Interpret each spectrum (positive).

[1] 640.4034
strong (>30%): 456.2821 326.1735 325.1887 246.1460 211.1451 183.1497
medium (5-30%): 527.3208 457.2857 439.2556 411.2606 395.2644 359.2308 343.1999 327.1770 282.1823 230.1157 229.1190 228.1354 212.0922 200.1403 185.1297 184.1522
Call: C30H54N7O8+; most likely C30H53N7O8 as [M+H]+. No structure assigned. Class: Polypeptides. RT = 4.3 min.
Fragment ions: 456.2821: C21H38N5O6+ loss of C9H16N2O2 | 439.2556: C21H35N4O6+ | 411.2606: C20H35N4O5+ | 230.1157: C10H12N7+ | 211.1451: C11H19N2O2+ | 183.1497: C10H19N2O+

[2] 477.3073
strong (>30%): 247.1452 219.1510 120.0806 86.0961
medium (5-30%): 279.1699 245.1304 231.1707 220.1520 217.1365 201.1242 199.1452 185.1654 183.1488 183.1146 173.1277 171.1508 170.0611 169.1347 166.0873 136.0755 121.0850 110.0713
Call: C25H41N4O5+; most likely C25H40N4O5 as [M+H]+. No structure assigned. RT = 4.5 min.
Fragment ions: 279.1699: C15H23N2O3+ loss of C10H18N2O2 | 247.1452: C14H19N2O2+ | 231.1707: C11H23N2O3+ | 201.1242: C9H17N2O3+ | 199.1452: C10H19N2O2+ | 185.1654: C10H21N2O+ | 183.1488: C10H19N2O+ | 173.1277: C8H17N2O2+ | 136.0755: C8H10NO+ | 110.0713: C5H8N3+ | 86.0961: C5H12N+
Candidates for C25H40N4O5 [M+H]+, with the chance of each: CCC(C)C(NC(=O)C(NC(=O)C(NC(=O)C(N)Cc1ccccc1)C(C)C)C(C)C)C(=O)O (in silico) 6% | CC(C)CC(NC(=O)C(NC(=O)C(NC(=O)C(N)Cc1ccccc1)C(C)C)C(C)C)C(=O)O (in silico) 5% | not listed 89%

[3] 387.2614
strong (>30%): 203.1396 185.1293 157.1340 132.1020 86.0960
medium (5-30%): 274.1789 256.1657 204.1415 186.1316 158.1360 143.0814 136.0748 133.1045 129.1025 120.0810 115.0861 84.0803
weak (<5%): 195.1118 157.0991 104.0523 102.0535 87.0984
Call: C18H35N4O5+; most likely C18H34N4O5 as [M+H]+. No structure assigned. Class: Polypeptides. RT = 3.9 min.
Fragment ions: 274.1789: C17H24NO2+ loss of CH11N3O3 | 256.1657: C12H22N3O3+ loss of C6H13NO2 | 203.1396: C9H19N2O3+ loss of C9H16N2O2 | 185.1293: C9H17N2O2+ | 157.1340: C8H17N2O+ | 143.0814: C6H11N2O2+ | 136.0748: C8H10NO+ | 132.1020: C6H14NO2+ | 115.0861: C5H11N2O+ | 86.0960: C5H12N+ | 84.0803: C5H10N+
Candidates for C18H34N4O5 [M+H]+, with the chance of each: CCC(C)C(N)C(=O)NC(C)C(=O)NC(C)C(=O)NC(C(=O)O)C(C)CC 5% | CC(C)CC(N)C(=O)NC(C)C(=O)NC(C)C(=O)NC(CC(C)C)C(=O)O (in silico) 4% | CC(C)CC(NC(=O)C(C)NC(=O)C(CC(C)C)NC(=O)C(C)N)C(=O)O 4% | not listed 87%

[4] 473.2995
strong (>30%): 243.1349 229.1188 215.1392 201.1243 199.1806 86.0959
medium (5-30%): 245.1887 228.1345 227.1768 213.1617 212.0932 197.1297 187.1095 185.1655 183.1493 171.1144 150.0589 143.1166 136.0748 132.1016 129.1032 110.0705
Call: C22H41N4O7+; most likely C22H40N4O7 as [M+H]+. No structure assigned. RT = 4.2 min.
Fragment ions: 245.1887: C17H25O+ | 243.1349: C11H19N2O4+ | 229.1188: C10H17N2O4+ | 228.1345: C10H18N3O3+ | 215.1392: C10H19N2O3+ | 212.0932: C13H12N2O+• | 201.1243: C9H17N2O3+ | 199.1806: C11H23N2O+ | 187.1095: C11H13N3+• | 185.1655: C10H21N2O+ | 183.1493: C10H19N2O+ | 136.0748: C8H10NO+ | 132.1016: C6H14NO2+ | 110.0705: C5H8N3+ | 86.0959: C5H12N+

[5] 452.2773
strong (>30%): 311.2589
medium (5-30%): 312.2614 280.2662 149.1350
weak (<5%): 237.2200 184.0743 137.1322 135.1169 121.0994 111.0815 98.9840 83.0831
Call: [M+H]+ of LPE 16:1, C21H42NO7P (rule-based lipid annotation). RT = 6.2 min.
Fragment ions: 311.2589: C19H35O3+ loss of C2H8NO4P | 137.1322: C10H17+

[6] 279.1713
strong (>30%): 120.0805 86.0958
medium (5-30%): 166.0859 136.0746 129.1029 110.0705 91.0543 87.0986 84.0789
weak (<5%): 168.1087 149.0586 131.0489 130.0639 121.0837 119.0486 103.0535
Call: C15H22N2O3, [M+H]+: H-Leu-Phe-OH or an isomer (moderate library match). N(C(=O)C(N)CC(C)C)C(Cc1ccccc1)C(=O)O. (Carboxylic acids and derivatives). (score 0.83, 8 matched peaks). RT = 3.9 min.
Fragment ions: 166.0859: C9H12NO2+ loss of C6H11NO | 136.0746: C8H10NO+ loss of C7H13NO2 | 86.0958: C5H12N+ loss of C10H11NO3

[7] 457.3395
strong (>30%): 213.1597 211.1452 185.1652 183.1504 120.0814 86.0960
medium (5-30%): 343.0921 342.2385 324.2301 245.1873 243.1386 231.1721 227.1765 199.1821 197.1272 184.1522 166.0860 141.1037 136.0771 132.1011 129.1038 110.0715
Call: C23H45N4O5+; most likely C23H44N4O5 as [M+H]+. No structure assigned. RT = 4.5 min.
Fragment ions: 342.2385: C17H32N3O4+ loss of C6H13NO | 245.1873: C12H25N2O3+ | 243.1386: C16H19O2+ | 231.1721: C14H21N3+• | 227.1765: C12H23N2O2+ | 213.1597: C11H21N2O2+ | 211.1452: C11H19N2O2+ | 197.1272: C10H17N2O2+ | 185.1652: C10H21N2O+ | 166.0860: C9H12NO2+ | 132.1011: C6H14NO2+ | 110.0715: C5H8N3+ | 86.0960: C5H12N+

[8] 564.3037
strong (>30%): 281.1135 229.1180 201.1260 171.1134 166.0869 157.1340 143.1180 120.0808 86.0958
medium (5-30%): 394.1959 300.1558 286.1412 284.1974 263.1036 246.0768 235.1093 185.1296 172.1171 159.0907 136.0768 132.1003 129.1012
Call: C27H42N5O8+; most likely C27H41N5O8 as [M+H]+. No structure assigned. RT = 4.3 min.
Fragment ions: 394.1959: C19H28N3O6+ loss of C8H14N2O2 | 300.1558: C13H22N3O5+ | 284.1974: C14H26N3O3+ | 281.1135: C13H17N2O5+ | 263.1036: C13H15N2O4+ | 235.1093: C15H13N3+• | 229.1180: C10H17N2O4+ | 171.1134: C8H15N2O2+ | 166.0869: C9H12NO2+ | 159.0907: C10H11N2+ | 157.1340: C8H17N2O+ | 143.1180: C7H15N2O+ | 86.0958: C5H12N+

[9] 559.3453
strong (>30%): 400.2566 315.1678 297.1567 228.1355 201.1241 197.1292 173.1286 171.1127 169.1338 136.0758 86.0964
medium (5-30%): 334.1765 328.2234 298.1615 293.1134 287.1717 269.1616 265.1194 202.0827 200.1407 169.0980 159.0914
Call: C25H47N6O8+; most likely C25H46N6O8 as [M+H]+. No structure assigned. RT = 4.2 min.
Fragment ions: 334.1765: C19H26O5+• | 328.2234: C16H30N3O4+ | 287.1717: C12H23N4O4+ | 269.1616: C12H21N4O3+ | 202.0827: C7H12N3O4+ | 201.1241: C9H17N2O3+ | 197.1292: C10H17N2O2+ | 173.1286: C8H17N2O2+ | 171.1127: C8H15N2O2+ | 169.1338: C9H17N2O+ | 169.0980: C8H13N2O2+ | 159.0914: C10H11N2+ | 136.0758: C8H10NO+ | 86.0964: C5H12N+

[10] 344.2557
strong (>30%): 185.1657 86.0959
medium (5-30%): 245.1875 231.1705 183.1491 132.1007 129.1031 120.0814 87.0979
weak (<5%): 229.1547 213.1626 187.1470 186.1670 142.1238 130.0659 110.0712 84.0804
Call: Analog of Leucylvaline (CC(C)CC(N)C(=O)NC(C(=O)O)C(C)C); mass difference +113.0841, +C6H11NO. Formula C17H33N3O4, [M+H]+. Treat the relationship as a lead only. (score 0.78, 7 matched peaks). RT = 4.0 min.
Fragment ions: 231.1705: C11H23N2O3+ loss of C6H11NO | 229.1547: C11H21N2O3+ loss of C6H13NO | 187.1470: C14H19+ loss of C3H15N3O4 | 185.1657: C10H21N2O+ loss of C7H13NO3 | 183.1491: C10H19N2O+ loss of C7H15NO3 | 132.1007: C6H14NO2+ | 86.0959: C5H12N+

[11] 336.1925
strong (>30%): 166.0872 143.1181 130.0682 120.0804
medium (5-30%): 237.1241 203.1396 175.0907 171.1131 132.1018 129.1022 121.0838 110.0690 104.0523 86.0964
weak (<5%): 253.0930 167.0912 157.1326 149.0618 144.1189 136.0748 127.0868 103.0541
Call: C17H26N3O4+; most likely C17H25N3O4 as [M+H]+. No structure assigned. RT = 3.8 min.
Fragment ions: 237.1241: C12H17N2O3+ loss of C5H9NO | 203.1396: C9H19N2O3+ loss of C8H7NO | 171.1131: C8H15N2O2+ loss of C9H11NO2 | 166.0872: C9H12NO2+ loss of C8H14N2O2 | 143.1181: C7H15N2O+ loss of C10H11NO3 | 132.1018: C6H14NO2+ | 103.0541: C8H7+ | 86.0964: C5H12N+
Candidates for C17H25N3O4 [M+H]+, with the chance of each: Gly-Leu-Phe, CC(C)CC(NC(=O)CN)C(=O)NC(Cc1ccccc1)C(=O)O 19% | Leu-Gly-Phe, CC(C)CC(N)C(=O)NCC(=O)NC(Cc1ccccc1)C(=O)O 5% | Val-Ala-Phe, CC(NC(=O)C(N)C(C)C)C(=O)NC(Cc1ccccc1)C(=O)O 4% | not listed 72%

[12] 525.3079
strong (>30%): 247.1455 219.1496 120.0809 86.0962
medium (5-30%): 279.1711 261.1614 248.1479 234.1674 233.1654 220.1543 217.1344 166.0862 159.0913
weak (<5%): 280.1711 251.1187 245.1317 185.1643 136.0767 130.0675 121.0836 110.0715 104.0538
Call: Ion formula C29H41N4O5+; adduct and structure open. RT = 4.6 min.
Fragment ions: 279.1711: C15H23N2O3+ | 233.1654: C14H21N2O+ | 219.1496: C13H19N2O+ | 217.1344: C13H17N2O+ | 185.1643: C10H21N2O+ | 166.0862: C9H12NO2+ | 159.0913: C10H11N2+ | 86.0962: C5H12N+

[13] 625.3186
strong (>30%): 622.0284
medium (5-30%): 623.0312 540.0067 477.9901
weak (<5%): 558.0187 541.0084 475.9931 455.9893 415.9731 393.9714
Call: Not annotated. RT = 4.0 min

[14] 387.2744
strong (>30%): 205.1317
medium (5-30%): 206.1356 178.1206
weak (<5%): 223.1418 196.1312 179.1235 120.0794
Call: Ion formula C20H36N4NaO2+; adduct and structure open. RT = 4.9 min.
Fragment ions: 205.1317: C10H18N2NaO+ loss of C10H18N2O | 178.1206: C9H17NNaO+

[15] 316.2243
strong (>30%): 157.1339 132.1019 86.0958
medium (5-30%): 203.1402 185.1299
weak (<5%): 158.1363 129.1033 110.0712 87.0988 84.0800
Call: C15H30N3O4+; most likely C15H29N3O4 as [M+H]+. No structure assigned. RT = 3.9 min.
Fragment ions: 203.1402: C12H17N3+• | 157.1339: C8H17N2O+ loss of C7H13NO3 | 132.1019: C6H14NO2+ loss of C9H16N2O2 | 86.0958: C5H12N+
Candidates for C15H29N3O4 [M+H]+, with the chance of each: Leu-Ala-Leu, CC(C)CC(N)C(=O)NC(C)C(=O)NC(CC(C)C)C(=O)O 13% | not listed 87%

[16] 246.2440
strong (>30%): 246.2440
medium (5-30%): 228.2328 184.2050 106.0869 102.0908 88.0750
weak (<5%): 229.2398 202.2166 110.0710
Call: Ion formula C14H32NO2+; adduct and structure open. Class: Fatty Acyls. RT = 4.9 min.
Fragment ions: 246.2440: precursor | 228.2328: C14H30NO+ loss of H2O | 202.2166: C12H28NO+ loss of C2H4O | 184.2050: C12H26N+ loss of C2H6O2

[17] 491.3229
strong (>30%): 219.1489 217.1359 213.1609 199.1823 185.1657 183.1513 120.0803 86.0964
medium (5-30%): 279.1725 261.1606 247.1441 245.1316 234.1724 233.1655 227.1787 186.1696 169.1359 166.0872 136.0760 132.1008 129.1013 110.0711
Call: C26H43N4O5+; most likely C26H42N4O5 as [M+H]+. No structure assigned. Class: Polypeptides. RT = 4.6 min.
Fragment ions: 261.1606: C15H21N2O2+ | 247.1441: C14H19N2O2+ | 245.1316: C19H17+ | 234.1724: C14H22N2O+• | 233.1655: C14H21N2O+ | 227.1787: C17H23+ | 219.1489: C13H19N2O+ | 213.1609: C11H21N2O2+ | 185.1657: C10H21N2O+ | 166.0872: C9H12NO2+ | 136.0760: C8H10NO+ | 110.0711: C5H8N3+ | 86.0964: C5H12N+

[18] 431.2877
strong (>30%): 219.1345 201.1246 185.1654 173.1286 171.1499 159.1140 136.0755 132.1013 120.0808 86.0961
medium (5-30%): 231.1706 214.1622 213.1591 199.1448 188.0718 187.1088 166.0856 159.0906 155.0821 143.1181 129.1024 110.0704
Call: C20H39N4O6+; most likely C20H38N4O6 as [M+H]+. No structure assigned. Class: Polypeptides. RT = 4.1 min.
Fragment ions: 231.1706: C11H23N2O3+ | 219.1345: C9H19N2O4+ | 213.1591: C11H21N2O2+ | 201.1246: C12H15N3+• | 199.1448: C10H19N2O2+ | 187.1088: C8H15N2O3+ | 185.1654: C10H21N2O+ | 173.1286: C8H17N2O2+ | 171.1499: C9H19N2O+ | 166.0856: C9H12NO2+ | 159.0906: C10H11N2+ | 155.0821: C7H11N2O2+ | 143.1181: C7H15N2O+ | 136.0755: C8H10NO+ | 132.1013: C6H14NO2+ | 110.0704: C5H8N3+ | 86.0961: C5H12N+

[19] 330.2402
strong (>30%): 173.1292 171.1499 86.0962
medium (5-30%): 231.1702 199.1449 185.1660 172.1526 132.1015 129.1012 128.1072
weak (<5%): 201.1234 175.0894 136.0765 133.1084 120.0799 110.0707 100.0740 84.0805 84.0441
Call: C16H32N3O4+; most likely C16H31N3O4 as [M+H]+. No structure assigned. RT = 3.9 min.
Fragment ions: 231.1702: C11H23N2O3+ loss of C5H9NO | 199.1449: C10H19N2O2+ loss of C6H13NO2 | 173.1292: C8H17N2O2+ loss of C8H15NO2 | 171.1499: C9H19N2O+ loss of C7H13NO3 | 132.1015: C6H14NO2+ loss of C10H18N2O2 | 128.1072: C7H14NO+ | 86.0962: C5H12N+ | 84.0805: C5H10N+
Candidates for C16H31N3O4 [M+H]+, with the chance of each: Val-Val-Ile, CCC(C)C(NC(=O)C(NC(=O)C(N)C(C)C)C(C)C)C(=O)O 24% | Val-Val-Leu, CC(C)CC(NC(=O)C(NC(=O)C(N)C(C)C)C(C)C)C(=O)O 16% | not listed 60%

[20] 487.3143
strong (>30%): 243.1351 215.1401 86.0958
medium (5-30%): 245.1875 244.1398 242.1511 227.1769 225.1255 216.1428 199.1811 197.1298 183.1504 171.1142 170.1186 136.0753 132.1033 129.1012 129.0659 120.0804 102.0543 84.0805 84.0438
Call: C23H43N4O7+; most likely C23H42N4O7 as [M+H]+. No structure assigned. RT = 4.3 min.
Fragment ions: 245.1875: C15H23N3+• | 243.1351: C11H19N2O4+ | 215.1401: C10H19N2O3+ | 199.1811: C11H23N2O+ | 136.0753: C8H10NO+ | 129.0659: C5H9N2O2+ | 102.0543: C4H8NO2+ | 86.0958: C5H12N+ | 84.0805: C5H10N+ | 84.0438: C4H6NO+

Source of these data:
Organism or sample type: Kyphosus vaigiensis
Instrument: maXis
Preparation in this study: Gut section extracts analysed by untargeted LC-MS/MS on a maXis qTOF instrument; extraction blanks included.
Setting: farmed
Material: stomach
Treatment: Gracilaria diet
Title: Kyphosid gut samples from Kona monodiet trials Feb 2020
